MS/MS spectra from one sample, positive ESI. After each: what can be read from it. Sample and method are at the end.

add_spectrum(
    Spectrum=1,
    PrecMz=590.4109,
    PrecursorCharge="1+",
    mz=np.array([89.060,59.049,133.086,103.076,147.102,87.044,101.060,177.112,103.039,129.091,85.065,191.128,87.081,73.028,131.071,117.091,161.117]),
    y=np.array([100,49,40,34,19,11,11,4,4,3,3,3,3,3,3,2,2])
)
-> Ion C27H60NO12+, likely [M+NH4]+ of C27H56O12; structure open. Confidence 0.93. RT 939 s.
Assigned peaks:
- 59.049 = C3H7O+
- 87.044 = C4H7O2+
- 89.060 = C4H9O2+
- 101.060 = C5H9O2+
- 103.076 = C5H11O2+
- 133.086 = C6H13O3+
- 147.102 = C7H15O3+

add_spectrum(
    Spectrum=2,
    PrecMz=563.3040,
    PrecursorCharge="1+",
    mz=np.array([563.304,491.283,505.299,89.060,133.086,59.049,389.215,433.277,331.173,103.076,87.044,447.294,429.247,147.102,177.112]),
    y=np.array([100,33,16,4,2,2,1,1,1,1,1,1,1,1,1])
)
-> Ion C25H48NaO12+, likely [M+Na]+ of C25H48O12; structure open. Confidence 0.91. RT 1022 s.
Assigned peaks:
- 59.049 = C3H7O+
- 89.060 = C4H9O2+
- 133.086 = C6H13O3+
- 491.283 = C22H44NaO10+ (loss of C3H4O2)
- 563.304 = C25H48NaO12+ precursor
Chance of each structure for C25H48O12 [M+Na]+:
- CCCCCC(=O)OCCOCCOCCOCCOCCOCCOCCOCCOCCC(=O)O, p=0.21
- not listed, p=0.79

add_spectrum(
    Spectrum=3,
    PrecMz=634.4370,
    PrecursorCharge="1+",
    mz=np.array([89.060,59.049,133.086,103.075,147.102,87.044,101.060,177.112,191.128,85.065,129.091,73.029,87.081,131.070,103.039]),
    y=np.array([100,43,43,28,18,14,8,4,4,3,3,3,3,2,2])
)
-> Ion C29H64NO13+, likely [M+NH4]+ of C29H60O13; structure open. Confidence 0.95. RT 942 s.
Assigned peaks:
- 59.049 = C3H7O+
- 87.044 = C4H7O2+
- 89.060 = C4H9O2+
- 101.060 = C5H9O2+
- 103.075 = C5H11O2+
- 133.086 = C6H13O3+
- 147.102 = C7H15O3+
- 177.112 = C8H17O4+

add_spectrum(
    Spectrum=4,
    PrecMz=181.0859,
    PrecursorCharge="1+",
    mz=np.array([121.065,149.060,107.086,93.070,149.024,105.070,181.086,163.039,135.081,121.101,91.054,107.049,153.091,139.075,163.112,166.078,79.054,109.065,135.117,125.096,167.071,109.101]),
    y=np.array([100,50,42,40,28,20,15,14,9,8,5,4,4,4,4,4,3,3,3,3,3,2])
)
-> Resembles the [M+H-H2O]+ spectrum of Vanylglycol (COc1cc(C(O)CO)ccc1O, m/z 167.0703); the precursor differs by +CH2. Ion formula C10H13O3+. Treat the relationship as a lead only. RT 1048 s.
Assigned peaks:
- 79.054 = C6H7+
- 91.054 = C7H7+ (loss of C3H6O3)
- 93.070 = C7H9+ (loss of C3H4O3)
- 105.070 = C8H9+ (loss of C2H4O3)
- 107.049 = C7H7O+ (loss of C3H6O2)
- 109.065 = C7H9O+ (loss of C3H4O2)
- 121.065 = C8H9O+ (loss of C2H4O2)
- 135.081 = C9H11O+ (loss of CH2O2)
- 139.075 = C8H11O2+ (loss of C2H2O)
- 149.060 = C9H9O2+ (loss of CH4O)
- 167.071 = C9H11O3+ (loss of CH2)
- 181.086 = C10H13O3+ precursor

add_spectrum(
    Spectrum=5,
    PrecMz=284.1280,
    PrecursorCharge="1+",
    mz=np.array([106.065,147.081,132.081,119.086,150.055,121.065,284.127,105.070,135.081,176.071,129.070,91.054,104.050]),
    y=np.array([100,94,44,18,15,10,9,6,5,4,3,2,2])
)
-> Ion C17H18NO3+, likely [M+H]+ of C17H17NO3; structure open. Confidence 0.97. RT 1058 s.
Assigned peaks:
- 105.070 = C8H9+
- 106.065 = C7H8N+
- 119.086 = C9H11+
- 121.065 = C8H9O+
- 132.081 = C9H10N+
- 135.081 = C9H11O+
- 147.081 = C10H11O+
- 150.055 = C8H8NO2+
- 284.127 = C17H18NO3+ precursor
Chance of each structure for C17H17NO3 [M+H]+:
- 5-[(4-methylphenoxy)methyl]-3-phenyl-1,3-oxazolidin-2-one, Cc1ccc(OCC2CN(c3ccccc3)C(=O)O2)cc1, p=0.30
- 5-[(3-methylphenoxy)methyl]-3-phenyl-1,3-oxazolidin-2-one, Cc1cccc(OCC2CN(c3ccccc3)C(=O)O2)c1, p=0.27
- 5-[(2-methylphenoxy)methyl]-3-phenyl-1,3-oxazolidin-2-one, Cc1ccccc1OCC1CN(c2ccccc2)C(=O)O1, p=0.20
- not listed, p=0.23

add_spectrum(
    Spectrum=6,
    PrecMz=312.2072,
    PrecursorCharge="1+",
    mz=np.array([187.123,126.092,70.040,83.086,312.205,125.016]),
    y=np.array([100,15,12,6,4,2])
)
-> Ion formula C19H26N3O+; adduct and structure open. Confidence 0.99. RT 1092 s.
Assigned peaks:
- 83.086 = C6H11+
- 126.092 = C7H12NO+
- 187.123 = C12H15N2+
- 312.205 = C19H26N3O+ precursor

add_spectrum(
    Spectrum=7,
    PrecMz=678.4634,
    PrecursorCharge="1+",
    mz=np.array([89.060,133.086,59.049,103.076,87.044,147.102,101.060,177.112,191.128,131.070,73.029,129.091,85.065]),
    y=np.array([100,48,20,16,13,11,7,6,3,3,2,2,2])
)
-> Ion C31H68NO14+, likely [M+NH4]+ of C31H64O14; structure open. Confidence 0.95. RT 958 s.
Assigned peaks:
- 59.049 = C3H7O+
- 87.044 = C4H7O2+
- 89.060 = C4H9O2+
- 101.060 = C5H9O2+
- 103.076 = C5H11O2+
- 133.086 = C6H13O3+
- 147.102 = C7H15O3+
- 177.112 = C8H17O4+

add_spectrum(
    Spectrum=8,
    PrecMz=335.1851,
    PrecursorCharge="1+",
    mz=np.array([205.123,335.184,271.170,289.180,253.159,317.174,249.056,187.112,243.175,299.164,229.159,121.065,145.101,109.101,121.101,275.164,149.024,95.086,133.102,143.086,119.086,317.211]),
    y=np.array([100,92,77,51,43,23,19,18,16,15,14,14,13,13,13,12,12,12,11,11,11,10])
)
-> Ion formula C19H27O5+; adduct and structure open. Confidence 0.98. RT 978 s.
Assigned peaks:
- 95.086 = C7H11+
- 109.101 = C8H13+
- 119.086 = C9H11+
- 121.065 = C8H9O+
- 121.101 = C9H13+
- 133.102 = C10H13+
- 143.086 = C11H11+
- 145.101 = C11H13+
- 149.024 = C8H5O3+
- 187.112 = C13H15O+
- 205.123 = C13H17O2+
- 229.159 = C16H21O+
- 243.175 = C17H23O+ (loss of C2H4O4)
- 253.159 = C18H21O+ (loss of CH6O4)
- 271.170 = C18H23O2+ (loss of CH2O2 + H2O)
- 275.164 = C17H23O3+ (loss of C2H4O2)
- 289.180 = C18H25O3+ (loss of CH2O2)
- 299.164 = C19H23O3+ (loss of 2 H2O)
- 317.174 = C19H25O4+ (loss of H2O)
- 335.184 = C19H27O5+ precursor

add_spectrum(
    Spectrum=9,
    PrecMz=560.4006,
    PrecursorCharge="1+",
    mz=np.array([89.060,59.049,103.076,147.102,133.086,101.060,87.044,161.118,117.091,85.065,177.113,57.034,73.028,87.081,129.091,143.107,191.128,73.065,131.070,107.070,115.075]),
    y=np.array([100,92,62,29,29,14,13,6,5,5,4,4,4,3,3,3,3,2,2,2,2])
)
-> Ion C26H58NO11+, likely [M+NH4]+ of C26H54O11; structure open. Confidence 0.96. RT 977 s.
Assigned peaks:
- 59.049 = C3H7O+
- 85.065 = C5H9O+
- 87.044 = C4H7O2+
- 89.060 = C4H9O2+
- 101.060 = C5H9O2+
- 103.076 = C5H11O2+
- 117.091 = C6H13O2+
- 133.086 = C6H13O3+
- 147.102 = C7H15O3+
- 161.118 = C8H17O3+

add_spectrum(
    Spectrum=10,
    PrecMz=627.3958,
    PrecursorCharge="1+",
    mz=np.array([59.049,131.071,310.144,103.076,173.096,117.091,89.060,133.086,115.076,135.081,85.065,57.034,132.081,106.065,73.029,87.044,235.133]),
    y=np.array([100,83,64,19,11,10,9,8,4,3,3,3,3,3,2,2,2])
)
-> Ion formula C30H59O13+; adduct and structure open. Confidence 0.91. RT 1091 s.
Assigned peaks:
- 59.049 = C3H7O+
- 89.060 = C4H9O2+
- 103.076 = C5H11O2+
- 117.091 = C6H13O2+
- 131.071 = C6H11O3+
- 133.086 = C6H13O3+
- 173.096 = C12H13O+

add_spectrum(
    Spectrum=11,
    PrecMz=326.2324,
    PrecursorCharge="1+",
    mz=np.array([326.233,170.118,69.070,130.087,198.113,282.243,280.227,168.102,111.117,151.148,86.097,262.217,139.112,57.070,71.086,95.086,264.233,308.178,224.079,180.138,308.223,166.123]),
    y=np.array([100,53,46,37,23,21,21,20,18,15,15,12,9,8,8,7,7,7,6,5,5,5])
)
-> Ion formula C18H32NO4+; adduct and structure open. Confidence 0.98. RT 1098 s.
Assigned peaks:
- 57.070 = C4H9+
- 69.070 = C5H9+
- 71.086 = C5H11+
- 86.097 = C5H12N+
- 95.086 = C7H11+
- 111.117 = C8H15+
- 130.087 = C6H12NO2+
- 139.112 = C9H15O+
- 151.148 = C11H19+
- 166.123 = C10H16NO+
- 168.102 = C9H14NO2+
- 170.118 = C9H16NO2+
- 180.138 = C11H18NO+
- 198.113 = C10H16NO3+
- 262.217 = C17H28NO+ (loss of CH2O2 + H2O)
- 264.233 = C17H30NO+ (loss of CH2O3)
- 280.227 = C17H30NO2+ (loss of CH2O2)
- 282.243 = C17H32NO2+ (loss of CO2)
- 308.223 = C18H30NO3+ (loss of H2O)
- 326.233 = C18H32NO4+ precursor

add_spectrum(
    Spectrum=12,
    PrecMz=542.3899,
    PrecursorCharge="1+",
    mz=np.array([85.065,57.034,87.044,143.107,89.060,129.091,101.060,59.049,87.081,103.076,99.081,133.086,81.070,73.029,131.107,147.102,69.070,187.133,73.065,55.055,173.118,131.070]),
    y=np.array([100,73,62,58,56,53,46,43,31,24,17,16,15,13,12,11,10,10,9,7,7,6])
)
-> Ion C26H56NO10+, likely [M+NH4]+ of C26H52O10; structure open. Confidence 0.93. RT 1041 s.
Assigned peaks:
- 55.055 = C4H7+
- 57.034 = C3H5O+
- 59.049 = C3H7O+
- 69.070 = C5H9+
- 73.029 = C3H5O2+
- 73.065 = C4H9O+
- 81.070 = C6H9+
- 85.065 = C5H9O+
- 87.044 = C4H7O2+
- 87.081 = C5H11O+
- 89.060 = C4H9O2+
- 99.081 = C6H11O+
- 101.060 = C5H9O2+
- 103.076 = C5H11O2+
- 129.091 = C7H13O2+
- 131.070 = C6H11O3+
- 131.107 = C7H15O2+
- 133.086 = C6H13O3+
- 143.107 = C8H15O2+
- 147.102 = C7H15O3+
- 173.118 = C9H17O3+
- 187.133 = C10H19O3+

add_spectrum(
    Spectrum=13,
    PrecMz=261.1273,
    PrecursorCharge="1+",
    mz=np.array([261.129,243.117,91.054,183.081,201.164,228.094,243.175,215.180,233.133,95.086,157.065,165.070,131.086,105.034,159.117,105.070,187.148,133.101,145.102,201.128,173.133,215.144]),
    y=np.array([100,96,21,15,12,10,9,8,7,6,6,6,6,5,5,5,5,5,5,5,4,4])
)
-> Ion formula C19H17O+; adduct and structure open. Confidence 0.99. RT 1107 s.
Assigned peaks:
- 91.054 = C7H7+
- 95.086 = C7H11+
- 105.034 = C7H5O+
- 105.070 = C8H9+
- 131.086 = C10H11+
- 145.102 = C11H13+
- 157.065 = C11H9O+
- 165.070 = C13H9+ (loss of C6H8O)
- 183.081 = C13H11O+ (loss of C6H6)
- 228.094 = C18H12+•
- 233.133 = C18H17+ (loss of CO)
- 243.117 = C19H15+ (loss of H2O)
- 261.129 = C19H17O+ precursor

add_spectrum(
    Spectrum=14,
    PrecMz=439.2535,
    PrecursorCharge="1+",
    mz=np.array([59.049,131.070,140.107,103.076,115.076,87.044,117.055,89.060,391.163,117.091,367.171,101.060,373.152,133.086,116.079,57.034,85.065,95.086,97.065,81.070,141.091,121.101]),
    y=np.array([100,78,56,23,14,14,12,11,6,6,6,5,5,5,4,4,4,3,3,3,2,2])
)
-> Ion C20H39O10+, likely [M+H]+ of C20H38O10; structure open. Another ion of the same compound would help confirm this. Confidence 0.91. RT 974 s.
Assigned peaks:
- 59.049 = C3H7O+
- 87.044 = C4H7O2+
- 89.060 = C4H9O2+
- 101.060 = C5H9O2+
- 103.076 = C5H11O2+
- 115.076 = C6H11O2+
- 117.055 = C5H9O3+
- 117.091 = C6H13O2+
- 131.070 = C6H11O3+
- 133.086 = C6H13O3+

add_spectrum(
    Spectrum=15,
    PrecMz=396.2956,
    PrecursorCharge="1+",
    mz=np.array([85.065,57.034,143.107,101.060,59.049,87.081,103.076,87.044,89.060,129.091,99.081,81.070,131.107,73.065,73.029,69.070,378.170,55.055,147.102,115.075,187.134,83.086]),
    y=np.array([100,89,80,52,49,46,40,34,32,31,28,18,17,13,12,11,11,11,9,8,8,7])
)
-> Ion C19H42NO7+, likely [M+NH4]+ of C19H38O7; structure open. Confidence 0.93. RT 1005 s.
Assigned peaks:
- 55.055 = C4H7+
- 57.034 = C3H5O+
- 59.049 = C3H7O+
- 69.070 = C5H9+
- 73.029 = C3H5O2+
- 73.065 = C4H9O+
- 81.070 = C6H9+
- 83.086 = C6H11+
- 85.065 = C5H9O+
- 87.044 = C4H7O2+
- 87.081 = C5H11O+
- 89.060 = C4H9O2+
- 99.081 = C6H11O+
- 101.060 = C5H9O2+
- 103.076 = C5H11O2+
- 115.075 = C6H11O2+
- 129.091 = C7H13O2+
- 131.107 = C7H15O2+
- 143.107 = C8H15O2+
- 147.102 = C7H15O3+
- 187.134 = C10H19O3+

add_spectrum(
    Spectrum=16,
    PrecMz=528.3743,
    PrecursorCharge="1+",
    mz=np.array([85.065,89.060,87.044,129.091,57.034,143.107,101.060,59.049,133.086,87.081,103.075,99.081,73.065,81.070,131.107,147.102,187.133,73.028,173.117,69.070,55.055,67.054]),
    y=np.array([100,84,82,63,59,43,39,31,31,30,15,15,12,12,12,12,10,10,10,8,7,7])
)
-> Ion C25H54NO10+, likely [M+NH4]+ of C25H50O10; structure open. Confidence 0.96. RT 1008 s.
Assigned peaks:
- 55.055 = C4H7+
- 57.034 = C3H5O+
- 59.049 = C3H7O+
- 67.054 = C5H7+
- 69.070 = C5H9+
- 73.028 = C3H5O2+
- 73.065 = C4H9O+
- 81.070 = C6H9+
- 85.065 = C5H9O+
- 87.044 = C4H7O2+
- 87.081 = C5H11O+
- 89.060 = C4H9O2+
- 99.081 = C6H11O+
- 101.060 = C5H9O2+
- 103.075 = C5H11O2+
- 129.091 = C7H13O2+
- 131.107 = C7H15O2+
- 133.086 = C6H13O3+
- 143.107 = C8H15O2+
- 147.102 = C7H15O3+
- 173.117 = C9H17O3+
- 187.133 = C10H19O3+
Chance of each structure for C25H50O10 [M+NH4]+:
- C=CCOCCOCCOCCOCCOCCOCCOCCOCCOCCOCCCC, p=0.21
- not listed, p=0.79

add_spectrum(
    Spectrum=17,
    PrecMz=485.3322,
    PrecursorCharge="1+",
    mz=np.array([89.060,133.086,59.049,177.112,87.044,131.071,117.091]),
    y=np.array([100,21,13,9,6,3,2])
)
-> Ion formula C23H49O10+; adduct and structure open. Confidence 0.96. RT 951 s.
Assigned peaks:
- 59.049 = C3H7O+
- 87.044 = C4H7O2+
- 89.060 = C4H9O2+
- 133.086 = C6H13O3+
- 177.112 = C8H17O4+

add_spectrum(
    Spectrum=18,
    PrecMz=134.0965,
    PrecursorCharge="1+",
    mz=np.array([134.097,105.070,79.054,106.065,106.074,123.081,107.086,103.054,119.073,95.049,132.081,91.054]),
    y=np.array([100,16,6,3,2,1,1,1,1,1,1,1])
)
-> Ion formula C9H12N+; adduct and structure open. Likely class: Benzene and substituted derivatives. Confidence 1.00. RT 976 s.
Assigned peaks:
- 79.054 = C6H7+ (loss of C3H5N)
- 103.054 = C8H7+ (loss of CH5N)
- 105.070 = C8H9+ (loss of CH3N)
- 106.065 = C7H8N+ (loss of C2H4)
- 107.086 = C8H11+ (loss of HCN)
- 134.097 = C9H12N+ precursor

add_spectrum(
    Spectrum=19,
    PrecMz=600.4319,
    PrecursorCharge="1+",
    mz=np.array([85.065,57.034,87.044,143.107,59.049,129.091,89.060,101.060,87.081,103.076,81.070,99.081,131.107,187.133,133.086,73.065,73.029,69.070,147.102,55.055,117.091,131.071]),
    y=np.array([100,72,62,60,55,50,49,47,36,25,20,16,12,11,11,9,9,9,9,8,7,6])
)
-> Ion C29H62NO11+, likely [M+NH4]+ of C29H58O11; structure open. Confidence 0.98. RT 1069 s.
Assigned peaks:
- 55.055 = C4H7+
- 57.034 = C3H5O+
- 59.049 = C3H7O+
- 69.070 = C5H9+
- 73.029 = C3H5O2+
- 73.065 = C4H9O+
- 81.070 = C6H9+
- 85.065 = C5H9O+
- 87.044 = C4H7O2+
- 87.081 = C5H11O+
- 89.060 = C4H9O2+
- 99.081 = C6H11O+
- 101.060 = C5H9O2+
- 103.076 = C5H11O2+
- 117.091 = C6H13O2+
- 129.091 = C7H13O2+
- 131.071 = C6H11O3+
- 131.107 = C7H15O2+
- 133.086 = C6H13O3+
- 143.107 = C8H15O2+
- 147.102 = C7H15O3+
- 187.133 = C10H19O3+

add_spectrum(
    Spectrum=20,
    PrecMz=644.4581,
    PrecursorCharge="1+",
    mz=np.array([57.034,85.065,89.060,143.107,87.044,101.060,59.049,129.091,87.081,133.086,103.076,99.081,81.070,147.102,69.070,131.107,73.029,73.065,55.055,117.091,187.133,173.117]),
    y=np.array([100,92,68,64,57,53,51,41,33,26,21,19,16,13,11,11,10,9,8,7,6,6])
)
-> Ion C31H66NO12+, likely [M+NH4]+ of C31H62O12; structure open. Likely class: Organooxygen compounds. Confidence 0.99. RT 1070 s.
Assigned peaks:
- 55.055 = C4H7+
- 57.034 = C3H5O+
- 59.049 = C3H7O+
- 69.070 = C5H9+
- 73.029 = C3H5O2+
- 73.065 = C4H9O+
- 81.070 = C6H9+
- 85.065 = C5H9O+
- 87.044 = C4H7O2+
- 87.081 = C5H11O+
- 89.060 = C4H9O2+
- 99.081 = C6H11O+
- 101.060 = C5H9O2+
- 103.076 = C5H11O2+
- 117.091 = C6H13O2+
- 129.091 = C7H13O2+
- 131.107 = C7H15O2+
- 133.086 = C6H13O3+
- 143.107 = C8H15O2+
- 147.102 = C7H15O3+
- 173.117 = C9H17O3+
- 187.133 = C10H19O3+

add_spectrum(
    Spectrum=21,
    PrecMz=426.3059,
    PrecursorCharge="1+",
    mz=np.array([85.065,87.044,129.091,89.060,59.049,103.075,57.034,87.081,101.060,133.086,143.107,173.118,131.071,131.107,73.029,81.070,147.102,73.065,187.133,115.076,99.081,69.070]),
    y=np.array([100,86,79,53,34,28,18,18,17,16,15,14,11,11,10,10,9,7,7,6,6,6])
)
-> Ion C20H44NO8+, likely [M+NH4]+ of C20H40O8; structure open. Confidence 0.96. RT 962 s.
Assigned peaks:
- 57.034 = C3H5O+
- 59.049 = C3H7O+
- 69.070 = C5H9+
- 73.029 = C3H5O2+
- 73.065 = C4H9O+
- 81.070 = C6H9+
- 85.065 = C5H9O+
- 87.044 = C4H7O2+
- 87.081 = C5H11O+
- 89.060 = C4H9O2+
- 99.081 = C6H11O+
- 101.060 = C5H9O2+
- 103.075 = C5H11O2+
- 115.076 = C6H11O2+
- 129.091 = C7H13O2+
- 131.071 = C6H11O3+
- 131.107 = C7H15O2+
- 133.086 = C6H13O3+
- 143.107 = C8H15O2+
- 147.102 = C7H15O3+
- 173.118 = C9H17O3+
- 187.133 = C10H19O3+

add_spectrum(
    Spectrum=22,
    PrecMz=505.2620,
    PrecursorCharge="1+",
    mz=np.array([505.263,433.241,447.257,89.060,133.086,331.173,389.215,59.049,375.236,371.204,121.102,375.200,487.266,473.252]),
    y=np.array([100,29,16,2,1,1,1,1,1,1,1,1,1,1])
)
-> Ion C22H42NaO11+, likely [M+Na]+ of C22H42O11; structure open. Confidence 0.98. RT 985 s.
Assigned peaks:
- 89.060 = C4H9O2+
- 133.086 = C6H13O3+
- 433.241 = C19H38NaO9+ (loss of C3H4O2)
- 447.257 = C20H40NaO9+ (loss of C2H2O2)
- 505.263 = C22H42NaO11+ precursor
Chance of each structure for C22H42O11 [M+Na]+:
- C=CCOCCOCCOCCOCCOCCOCCOCCOCCOCCC(=O)O, p=0.42
- CCCCCC(=O)OCCOCCOCCOCCOCCOCCOCCOCC(=O)O, p=0.17
- O=C(O)CCOCCOCCOCCOCCOCCOCCOCCOC1CCCCO1, p=0.08
- not listed, p=0.33

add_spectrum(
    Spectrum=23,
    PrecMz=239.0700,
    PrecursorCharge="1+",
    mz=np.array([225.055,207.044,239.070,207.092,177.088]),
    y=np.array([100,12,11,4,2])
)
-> Ion formula C15H11O3+; adduct and structure open. Confidence 0.97. RT 970 s.
Assigned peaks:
- 225.055 = C14H9O3+ (loss of CH2)
- 239.070 = C15H11O3+ precursor

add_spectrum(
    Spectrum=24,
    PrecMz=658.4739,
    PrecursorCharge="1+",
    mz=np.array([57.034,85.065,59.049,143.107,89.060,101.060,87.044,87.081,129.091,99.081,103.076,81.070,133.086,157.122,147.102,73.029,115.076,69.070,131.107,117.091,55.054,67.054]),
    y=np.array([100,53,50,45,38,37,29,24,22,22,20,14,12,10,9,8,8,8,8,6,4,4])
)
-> Ion C32H68NO12+, likely [M+NH4]+ of C32H64O12; structure open. Confidence 0.98. RT 1098 s.
Assigned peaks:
- 55.054 = C4H7+
- 57.034 = C3H5O+
- 59.049 = C3H7O+
- 69.070 = C5H9+
- 73.029 = C3H5O2+
- 81.070 = C6H9+
- 85.065 = C5H9O+
- 87.044 = C4H7O2+
- 87.081 = C5H11O+
- 89.060 = C4H9O2+
- 99.081 = C6H11O+
- 101.060 = C5H9O2+
- 103.076 = C5H11O2+
- 115.076 = C6H11O2+
- 117.091 = C6H13O2+
- 129.091 = C7H13O2+
- 131.107 = C7H15O2+
- 133.086 = C6H13O3+
- 143.107 = C8H15O2+
- 147.102 = C7H15O3+
- 157.122 = C9H17O2+

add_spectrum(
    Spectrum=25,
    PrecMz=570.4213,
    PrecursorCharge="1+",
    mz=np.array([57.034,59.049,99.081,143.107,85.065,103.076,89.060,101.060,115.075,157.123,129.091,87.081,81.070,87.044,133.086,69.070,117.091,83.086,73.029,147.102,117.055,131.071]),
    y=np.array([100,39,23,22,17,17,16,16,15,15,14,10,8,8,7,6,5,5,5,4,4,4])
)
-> Ion C28H60NO10+, likely [M+NH4]+ of C28H56O10; structure open. Likely class: Organooxygen compounds. Confidence 0.96. RT 1107 s.
Assigned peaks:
- 57.034 = C3H5O+
- 59.049 = C3H7O+
- 69.070 = C5H9+
- 73.029 = C3H5O2+
- 81.070 = C6H9+
- 83.086 = C6H11+
- 85.065 = C5H9O+
- 87.044 = C4H7O2+
- 87.081 = C5H11O+
- 89.060 = C4H9O2+
- 99.081 = C6H11O+
- 101.060 = C5H9O2+
- 103.076 = C5H11O2+
- 115.075 = C6H11O2+
- 117.091 = C6H13O2+
- 129.091 = C7H13O2+
- 133.086 = C6H13O3+
- 143.107 = C8H15O2+
- 147.102 = C7H15O3+
- 157.123 = C9H17O2+

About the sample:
Instrument: Q Exactive HF
Sample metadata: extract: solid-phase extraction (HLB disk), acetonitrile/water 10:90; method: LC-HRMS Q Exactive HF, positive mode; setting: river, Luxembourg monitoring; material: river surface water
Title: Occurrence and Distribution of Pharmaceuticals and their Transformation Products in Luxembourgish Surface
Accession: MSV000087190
